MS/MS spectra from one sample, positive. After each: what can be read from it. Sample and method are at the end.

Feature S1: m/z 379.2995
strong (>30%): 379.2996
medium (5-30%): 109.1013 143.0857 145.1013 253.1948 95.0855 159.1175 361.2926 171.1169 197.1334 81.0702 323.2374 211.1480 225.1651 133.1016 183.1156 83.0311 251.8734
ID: Composition C27H39O+; not identified further. (p = 0.96). RT = 4.0 min.
Peak assignments: 379.2996 = precursor | 323.2374 = C23H31O+ | 253.1948 = C19H25+ | 211.1480 = C16H19+ | 197.1334 = C15H17+ | 171.1169 = C13H15+ | 159.1175 = C12H15+ | 145.1013 = C11H13+ | 143.0857 = C11H11+ | 133.1016 = C10H13+ | 109.1013 = C8H13+ | 95.0855 = C7H11+ | 81.0702 = C6H9+
Chance of each structure: C=C1CC(CC2CCC3C(=CC=C4CCCC(C)C4=C)CCCC23C)CC1=O as [M+H]+, p=0.04 | diosgenin, CC1CCC2(OC1)OC1CC3C4CC=C5CC(O)CCC5(C)C4CCC3(C)C1C2C as [M+H-2H2O]+, p=0.04 | C=C=CC=CC(CC)C1=CCC2C3CC=C4CC(O)CCC4(C)C3CCC12C as [M+H]+, p=0.04 | other, p=0.88

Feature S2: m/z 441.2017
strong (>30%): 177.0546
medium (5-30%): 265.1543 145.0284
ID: C24H28N2O6, seen as [M+H]+; assigned to Diferuloyl putrescine, COc1cc(C=CC(=O)NCCCCNC(=O)C=Cc2ccc(O)c(OC)c2)ccc1O. Class: Cinnamic acids and derivatives. (p = 0.94). RT = 3.9 min.
Peak assignments: 265.1543 = C14H21N2O3+ (*NCCCCNC(=O)C=Cc1ccc(O)c(OC)c1) | 177.0546 = C10H9O3+ feruloyl acylium | 145.0284 = C9H5O2+
Chance of each structure for C24H28N2O6 [M+H]+: Diferuloyl putrescine, COc1cc(C=CC(=O)NCCCCNC(=O)C=Cc2ccc(O)c(OC)c2)ccc1O, p=0.94 | other, p=0.06

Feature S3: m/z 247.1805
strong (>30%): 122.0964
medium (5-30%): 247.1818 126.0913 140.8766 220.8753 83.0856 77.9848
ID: Composition C15H23N2O+; not identified further. (p = 0.98). RT = 4.1 min.
Peak assignments: 247.1818 = precursor | 126.0913 = C7H12NO+ | 122.0964 = C8H12N+ | 83.0856 = C6H11+

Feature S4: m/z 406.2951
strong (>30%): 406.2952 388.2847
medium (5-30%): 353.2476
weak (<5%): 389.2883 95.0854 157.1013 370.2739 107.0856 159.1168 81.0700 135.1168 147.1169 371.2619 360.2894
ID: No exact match. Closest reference: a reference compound, COC(=O)CCC(C)C1CCC2C3CC(=O)C4CC(O)CCC4(C)C3CCC12C ([M+H]+ 405.2999), shifted by +0.9952 (+N -CH). 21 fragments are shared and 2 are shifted. So [M+H]+ of C24H39NO4. Treat the relationship as a lead only. RT = 3.9 min.
Peak assignments: 406.2952 = precursor | 388.2847 = C24H38NO3+ | 370.2739 = C24H36NO2+ | 159.1168 = C12H15+ | 157.1013 = C12H13+ | 147.1169 = C11H15+ | 135.1168 = C10H15+ | 107.0856 = C8H11+ | 95.0854 = C7H11+ | 81.0700 = C6H9+

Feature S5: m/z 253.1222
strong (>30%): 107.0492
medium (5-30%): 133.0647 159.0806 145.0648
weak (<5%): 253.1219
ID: Composition C17H17O2+; not identified further. (p = 1.00). RT = 4.3 min.
Peak assignments: 253.1219 = precursor | 159.0806 = C11H11O+ | 145.0648 = C10H9O+ | 133.0647 = C9H9O+ | 107.0492 = C7H7O+
Chance of each structure for C17H16O2 [M+H]+: 2,2'-spirobi[1,3-dihydroindene]-5,5'-diol, Oc1ccc2c(c1)CC1(C2)Cc2ccc(O)cc2C1, p=0.05 | 1,5-bis(4-hydroxyphenyl)-1,4-pentadiene, Oc1ccc(C=CCC=Cc2ccc(O)cc2)cc1, p=0.04 | Oc1ccc(CC2CC=Cc3cc(O)ccc32)cc1, p=0.03 | other, p=0.88

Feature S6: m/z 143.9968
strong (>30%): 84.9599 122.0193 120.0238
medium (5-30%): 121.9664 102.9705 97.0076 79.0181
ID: Unassigned. RT = 3.7 min

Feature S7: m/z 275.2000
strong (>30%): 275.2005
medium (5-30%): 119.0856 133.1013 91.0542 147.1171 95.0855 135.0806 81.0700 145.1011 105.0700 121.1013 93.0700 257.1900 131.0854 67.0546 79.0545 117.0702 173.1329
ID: Composition C18H27O2+; not identified further. Class: Fatty Acyls. (p = 1.00). RT = 4.3 min.
Peak assignments: 275.2005 = precursor | 257.1900 = C18H25O+ | 173.1329 = C13H17+ | 147.1171 = C11H15+ | 145.1011 = C11H13+ | 135.0806 = C9H11O+ | 133.1013 = C10H13+ | 131.0854 = C10H11+ | 121.1013 = C9H13+ | 119.0856 = C9H11+ | 117.0702 = C9H9+ | 105.0700 = C8H9+ | 95.0855 = C7H11+ | 93.0700 = C7H9+ | 91.0542 = C7H7+ | 81.0700 = C6H9+ | 79.0545 = C6H7+ | 67.0546 = C5H7+

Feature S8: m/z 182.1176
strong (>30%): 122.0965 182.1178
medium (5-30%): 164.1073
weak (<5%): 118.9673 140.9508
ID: C10H16NO2+; most likely C10H15NO2 as [M+H]+. No structure assigned. (p = 0.99). RT = 4.1 min.
Peak assignments: 182.1178 = precursor | 164.1073 = C10H14NO+ | 122.0965 = C8H12N+

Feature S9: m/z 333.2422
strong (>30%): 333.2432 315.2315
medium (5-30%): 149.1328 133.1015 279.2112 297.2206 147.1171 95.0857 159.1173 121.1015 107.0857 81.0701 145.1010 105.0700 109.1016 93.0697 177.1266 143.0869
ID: C21H33O3+; most likely C21H32O3 as [M+H]+. No structure assigned. Class: Steroids and steroid derivatives. (p = 0.85). RT = 4.0 min.
Peak assignments: 333.2432 = precursor | 315.2315 = C21H31O2+ | 297.2206 = C21H29O+ | 279.2112 = C21H27+ | 177.1266 = C12H17O+ | 159.1173 = C12H15+ | 149.1328 = C11H17+ | 147.1171 = C11H15+ | 145.1010 = C11H13+ | 133.1015 = C10H13+ | 121.1015 = C9H13+ | 109.1016 = C8H13+ | 107.0857 = C8H11+ | 105.0700 = C8H9+ | 95.0857 = C7H11+ | 93.0697 = C7H9+ | 81.0701 = C6H9+
Chance of each structure for C21H32O3 [M+H]+: Alfaxalone, CC(=O)C1CCC2C3CCC4CC(O)CCC4(C)C3C(=O)CC12C, p=0.30 | CC(=O)C1=CCC2C3CCC4CC(O)C(O)CC4(C)C3CCC12C, p=0.13 | 21-Hydroxypregnenolone, CC12CCC(O)CC1=CCC1C2CCC2(C)C(C(=O)CO)CCC12, p=0.12 | CC(=O)C1CCC2C3CC(O)=C4CC(O)CCC4(C)C3CCC12C, p=0.08 | other, p=0.37

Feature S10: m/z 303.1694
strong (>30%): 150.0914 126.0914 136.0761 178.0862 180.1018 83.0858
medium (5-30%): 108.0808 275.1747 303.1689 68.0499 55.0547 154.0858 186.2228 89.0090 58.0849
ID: Composition C17H23N2O3+; not identified further. (p = 0.99). RT = 3.7 min.
Peak assignments: 303.1689 = precursor | 275.1747 = C16H23N2O2+ | 180.1018 = C10H14NO2+ | 178.0862 = C10H12NO2+ | 154.0858 = C8H12NO2+ | 150.0914 = C9H12NO+ | 136.0761 = C8H10NO+ | 126.0914 = C7H12NO+ | 108.0808 = C7H10N+ | 83.0858 = C6H11+ | 68.0499 = C4H6N+ | 55.0547 = C4H7+

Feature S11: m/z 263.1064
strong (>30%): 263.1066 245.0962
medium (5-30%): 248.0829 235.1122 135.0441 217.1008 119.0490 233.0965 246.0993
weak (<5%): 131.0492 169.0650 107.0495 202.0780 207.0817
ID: Composition C18H15O2+; not identified further. (p = 1.00). RT = 4.3 min.
Peak assignments: 263.1066 = precursor | 248.0829 = C17H12O2+• | 245.0962 = C18H13O+ | 235.1122 = C17H15O+ | 233.0965 = C17H13O+ | 217.1008 = C17H13+ | 169.0650 = C12H9O+ | 135.0441 = C8H7O2+ | 131.0492 = C9H7O+ | 119.0490 = C8H7O+ | 107.0495 = C7H7O+

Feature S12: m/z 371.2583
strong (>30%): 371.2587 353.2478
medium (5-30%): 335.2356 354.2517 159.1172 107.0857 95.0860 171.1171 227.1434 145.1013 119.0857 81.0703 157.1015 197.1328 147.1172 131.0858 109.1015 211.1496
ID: Composition C24H35O3+; not identified further. Class: Steroids and steroid derivatives. (p = 1.00). RT = 4.2 min.
Peak assignments: 371.2587 = precursor | 353.2478 = C24H33O2+ | 227.1434 = C16H19O+ | 197.1328 = C15H17+ | 171.1171 = C13H15+ | 159.1172 = C12H15+ | 157.1015 = C12H13+ | 147.1172 = C11H15+ | 145.1013 = C11H13+ | 131.0858 = C10H11+ | 119.0857 = C9H11+ | 109.1015 = C8H13+ | 107.0857 = C8H11+ | 95.0860 = C7H11+ | 81.0703 = C6H9+

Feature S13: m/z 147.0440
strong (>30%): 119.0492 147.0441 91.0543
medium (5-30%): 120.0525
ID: Composition C9H7O2+; not identified further. Possibly formed in the source. (p = 1.00). RT = 3.8 min.
Peak assignments: 147.0441 = precursor | 119.0492 = C8H7O+ | 91.0543 = C7H7+

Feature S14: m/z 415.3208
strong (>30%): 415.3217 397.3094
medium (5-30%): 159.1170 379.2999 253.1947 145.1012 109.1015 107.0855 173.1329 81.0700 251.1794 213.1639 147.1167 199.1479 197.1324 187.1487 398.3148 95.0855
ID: Composition C27H43O3+; not identified further. Class: Steroids and steroid derivatives. (p = 1.00). RT = 4.0 min.
Peak assignments: 415.3217 = precursor | 397.3094 = C27H41O2+ | 379.2999 = C27H39O+ | 253.1947 = C19H25+ | 213.1639 = C16H21+ | 199.1479 = C15H19+ | 197.1324 = C15H17+ | 187.1487 = C14H19+ | 173.1329 = C13H17+ | 159.1170 = C12H15+ | 147.1167 = C11H15+ | 145.1012 = C11H13+ | 109.1015 = C8H13+ | 107.0855 = C8H11+ | 95.0855 = C7H11+ | 81.0700 = C6H9+
Chance of each structure for C27H42O3 [M+H]+: CC1CCC2(OC1)OC1CC3C4CC=C5CC(O)CCC5(C)C4CCC3C1(C)C2C, p=0.09 | Pseudodiosgenin, CC1=C(CCC(C)CO)OC2CC3C4CC=C5CC(O)CCC5(C)C4CCC3(C)C12, p=0.05 | other, p=0.86

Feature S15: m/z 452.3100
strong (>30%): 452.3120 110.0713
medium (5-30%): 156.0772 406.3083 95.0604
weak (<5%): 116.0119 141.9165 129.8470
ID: C24H42N3O5+; most likely C24H41N3O5 as [M+H]+. No structure assigned. Class: Carboxylic acids and derivatives. (p = 0.93). RT = 4.0 min.
Peak assignments: 452.3120 = precursor | 156.0772 = C6H10N3O2+ | 110.0713 = C5H8N3+ | 95.0604 = C5H7N2+
Chance of each structure for C24H41N3O5 [M+H]+: O=C(O)CCCCCCCCCCCCCCCCC(=O)NC(Cc1cnc[nH]1)C(=O)O (in silico), p=0.12 | O=C(CCCCCCCC1OC1CCCCCCCCO)NC(Cc1cnc[nH]1)C(=O)O (in silico), p=0.04 | other, p=0.84

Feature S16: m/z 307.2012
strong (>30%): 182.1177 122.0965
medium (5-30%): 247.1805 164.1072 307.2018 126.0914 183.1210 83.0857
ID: Best ion formula, uncertain: C17H27N2O3+. (p = 0.51). RT = 4.1 min.
Peak assignments: 307.2018 = precursor | 247.1805 = C15H23N2O+ | 182.1177 = C10H16NO2+ | 164.1072 = C10H14NO+ | 126.0914 = C7H12NO+ | 122.0965 = C8H12N+ | 83.0857 = C6H11+

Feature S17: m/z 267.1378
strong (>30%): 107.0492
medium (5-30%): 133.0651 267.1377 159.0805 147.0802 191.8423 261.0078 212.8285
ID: Composition C18H19O2+; not identified further. (p = 1.00). RT = 3.7 min.
Peak assignments: 267.1377 = precursor | 159.0805 = C11H11O+ | 147.0802 = C10H11O+ | 133.0651 = C9H9O+ | 107.0492 = C7H7O+

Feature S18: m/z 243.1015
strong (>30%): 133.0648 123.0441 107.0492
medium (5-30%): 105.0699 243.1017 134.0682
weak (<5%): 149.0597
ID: Putatively Equol (C15H14O3, [M+H]+): Oc1ccc(C2COc3cc(O)ccc3C2)cc1. Class: Phenylpropanoids and polyketides > Isoflavonoids. RT = 4.2 min.
Peak assignments: 243.1017 = precursor | 149.0597 = C9H9O2+ (*C1COc2cc(O)ccc2C1) | 133.0648 = C9H9O+ | 123.0441 = C7H7O2+ | 107.0492 = C7H7O+ hydroxybenzyl | 105.0699 = C8H9+

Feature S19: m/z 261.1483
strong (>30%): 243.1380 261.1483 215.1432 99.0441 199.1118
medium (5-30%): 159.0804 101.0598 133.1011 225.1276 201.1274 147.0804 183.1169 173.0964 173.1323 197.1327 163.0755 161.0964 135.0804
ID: C16H21O3+; most likely C16H20O3 as [M+H]+. No structure assigned. (p = 0.81). RT = 4.3 min.
Peak assignments: 261.1483 = precursor | 243.1380 = C16H19O2+ | 225.1276 = C16H17O+ | 215.1432 = C15H19O+ | 201.1274 = C14H17O+ | 199.1118 = C14H15O+ | 197.1327 = C15H17+ | 183.1169 = C14H15+ | 173.1323 = C13H17+ | 173.0964 = C12H13O+ | 163.0755 = C10H11O2+ | 161.0964 = C11H13O+ | 159.0804 = C11H11O+ | 147.0804 = C10H11O+ | 135.0804 = C9H11O+ | 133.1011 = C10H13+ | 101.0598 = C5H9O2+ | 99.0441 = C5H7O2+
Chance of each structure: CC(O)C=CC1C=CC(=O)C1=CCCCCCC(=O)O as [M+H-H2O]+, p=0.07 | CC=CCC1C=CC(=O)C1=CCC1CCCC(=O)O1 as [M+H]+, p=0.05 | other, p=0.88

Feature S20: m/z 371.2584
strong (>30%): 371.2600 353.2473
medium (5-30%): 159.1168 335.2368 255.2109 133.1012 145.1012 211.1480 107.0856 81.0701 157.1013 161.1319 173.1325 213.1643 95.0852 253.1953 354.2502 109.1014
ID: Composition C24H35O3+; not identified further. Class: Steroids and steroid derivatives. (p = 1.00). RT = 3.9 min.
Peak assignments: 371.2600 = precursor | 353.2473 = C24H33O2+ | 335.2368 = C24H31O+ | 255.2109 = C19H27+ | 253.1953 = C19H25+ | 213.1643 = C16H21+ | 211.1480 = C16H19+ | 173.1325 = C13H17+ | 161.1319 = C12H17+ | 159.1168 = C12H15+ | 157.1013 = C12H13+ | 145.1012 = C11H13+ | 133.1012 = C10H13+ | 109.1014 = C8H13+ | 107.0856 = C8H11+ | 95.0852 = C7H11+ | 81.0701 = C6H9+

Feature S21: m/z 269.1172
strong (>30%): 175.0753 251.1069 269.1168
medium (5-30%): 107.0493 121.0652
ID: Composition C17H17O3+; not identified further. (p = 1.00). RT = 4.1 min.
Peak assignments: 269.1168 = precursor | 251.1069 = C17H15O2+ | 175.0753 = C11H11O2+ | 121.0652 = C8H9O+ | 107.0493 = C7H7O+

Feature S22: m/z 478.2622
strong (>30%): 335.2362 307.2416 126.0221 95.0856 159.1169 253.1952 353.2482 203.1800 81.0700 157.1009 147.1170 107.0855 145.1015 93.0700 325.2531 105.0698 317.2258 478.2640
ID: Composition C26H40NO5S+; not identified further. Class: Steroids and steroid derivatives. (p = 1.00). RT = 3.8 min.
Peak assignments: 478.2640 = precursor | 353.2482 = C24H33O2+ | 335.2362 = C24H31O+ | 325.2531 = C23H33O+ | 317.2258 = C24H29+ | 307.2416 = C23H31+ | 253.1952 = C19H25+ | 203.1800 = C15H23+ | 159.1169 = C12H15+ | 157.1009 = C12H13+ | 147.1170 = C11H15+ | 145.1015 = C11H13+ | 126.0221 = C2H8NO3S+ | 107.0855 = C8H11+ | 105.0698 = C8H9+ | 95.0856 = C7H11+ | 93.0700 = C7H9+ | 81.0700 = C6H9+

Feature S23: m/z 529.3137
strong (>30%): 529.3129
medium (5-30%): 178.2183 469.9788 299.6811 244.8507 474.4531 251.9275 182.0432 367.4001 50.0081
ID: Unassigned. RT = 3.8 min

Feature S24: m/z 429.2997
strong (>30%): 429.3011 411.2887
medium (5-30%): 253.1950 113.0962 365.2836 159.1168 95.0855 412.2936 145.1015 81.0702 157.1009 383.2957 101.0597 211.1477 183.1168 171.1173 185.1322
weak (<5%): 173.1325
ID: Composition C27H41O4+; not identified further. (p = 1.00). RT = 4.1 min.
Peak assignments: 429.3011 = precursor | 411.2887 = C27H39O3+ | 383.2957 = C26H39O2+ | 365.2836 = C26H37O+ | 253.1950 = C19H25+ | 211.1477 = C16H19+ | 185.1322 = C14H17+ | 183.1168 = C14H15+ | 173.1325 = C13H17+ | 171.1173 = C13H15+ | 159.1168 = C12H15+ | 157.1009 = C12H13+ | 145.1015 = C11H13+ | 113.0962 = C7H13O+ | 101.0597 = C5H9O2+ | 95.0855 = C7H11+ | 81.0702 = C6H9+

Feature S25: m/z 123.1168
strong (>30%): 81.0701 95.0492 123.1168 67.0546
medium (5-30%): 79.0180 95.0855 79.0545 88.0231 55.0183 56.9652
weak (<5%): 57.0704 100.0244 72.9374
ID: Composition C9H15+; not identified further. (p = 1.00). RT = 4.1 min.
Peak assignments: 123.1168 = precursor | 95.0855 = C7H11+ | 81.0701 = C6H9+ | 79.0545 = C6H7+ | 67.0546 = C5H7+ | 57.0704 = C4H9+

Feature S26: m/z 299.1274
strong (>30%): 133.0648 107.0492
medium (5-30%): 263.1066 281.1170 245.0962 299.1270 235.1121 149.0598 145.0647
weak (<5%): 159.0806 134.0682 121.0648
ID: [M+H]+, C18H18O4, O=C1OCC(Cc2cccc(O)c2)C1Cc1cccc(O)c1, Enterolactone [level 2]. Class: Lignans, neolignans and related compounds > Furanoid lignans. RT = 4.2 min.
Peak assignments: 299.1270 = precursor | 281.1170 = C18H17O3+ | 263.1066 = C18H15O2+ | 245.0962 = C18H13O+ | 235.1121 = C17H15O+ | 159.0806 = C11H11O+ | 149.0598 = C9H9O2+ | 145.0647 = C10H9O+ | 133.0648 = C9H9O+ | 121.0648 = C8H9O+ | 107.0492 = C7H7O+ (*Cc1cccc(O)c1)

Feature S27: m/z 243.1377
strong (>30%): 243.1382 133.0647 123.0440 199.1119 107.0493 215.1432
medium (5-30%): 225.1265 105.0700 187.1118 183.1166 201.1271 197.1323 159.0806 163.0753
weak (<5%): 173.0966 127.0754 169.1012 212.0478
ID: Composition C16H19O2+; not identified further. (p = 1.00). RT = 4.3 min.
Peak assignments: 243.1382 = precursor | 225.1265 = C16H17O+ | 215.1432 = C15H19O+ | 201.1271 = C14H17O+ | 199.1119 = C14H15O+ | 197.1323 = C15H17+ | 187.1118 = C13H15O+ | 183.1166 = C14H15+ | 173.0966 = C12H13O+ | 169.1012 = C13H13+ | 163.0753 = C10H11O2+ | 159.0806 = C11H11O+ | 133.0647 = C9H9O+ | 127.0754 = C7H11O2+ | 123.0440 = C7H7O2+ | 107.0493 = C7H7O+ | 105.0700 = C8H9+

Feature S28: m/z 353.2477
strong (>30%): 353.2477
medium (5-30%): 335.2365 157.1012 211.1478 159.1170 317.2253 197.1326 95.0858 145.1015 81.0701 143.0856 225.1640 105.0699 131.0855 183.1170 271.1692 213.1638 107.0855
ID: Composition C24H33O2+; not identified further. Class: Steroids and steroid derivatives. Possibly formed in the source. (p = 0.99). RT = 3.9 min.
Peak assignments: 353.2477 = precursor | 335.2365 = C24H31O+ | 317.2253 = C24H29+ | 271.1692 = C18H23O2+ | 225.1640 = C17H21+ | 213.1638 = C16H21+ | 211.1478 = C16H19+ | 197.1326 = C15H17+ | 183.1170 = C14H15+ | 159.1170 = C12H15+ | 157.1012 = C12H13+ | 145.1015 = C11H13+ | 143.0856 = C11H11+ | 131.0855 = C10H11+ | 107.0855 = C8H11+ | 105.0699 = C8H9+ | 95.0858 = C7H11+ | 81.0701 = C6H9+

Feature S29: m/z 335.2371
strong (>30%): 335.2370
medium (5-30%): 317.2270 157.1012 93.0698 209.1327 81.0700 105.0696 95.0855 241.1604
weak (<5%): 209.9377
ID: Best ion formula, uncertain: C24H31O+. (p = 0.54). RT = 3.9 min.
Peak assignments: 335.2370 = precursor | 317.2270 = C24H29+ | 209.1327 = C16H17+ | 157.1012 = C12H13+ | 105.0696 = C8H9+ | 95.0855 = C7H11+ | 93.0698 = C7H9+ | 81.0700 = C6H9+

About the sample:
Source: Rattus
Instrument: Q Exactive
Preparation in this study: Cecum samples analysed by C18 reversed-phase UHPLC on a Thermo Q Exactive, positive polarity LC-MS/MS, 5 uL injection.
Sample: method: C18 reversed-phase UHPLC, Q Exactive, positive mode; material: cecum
Study: SEED - Rat Cecum
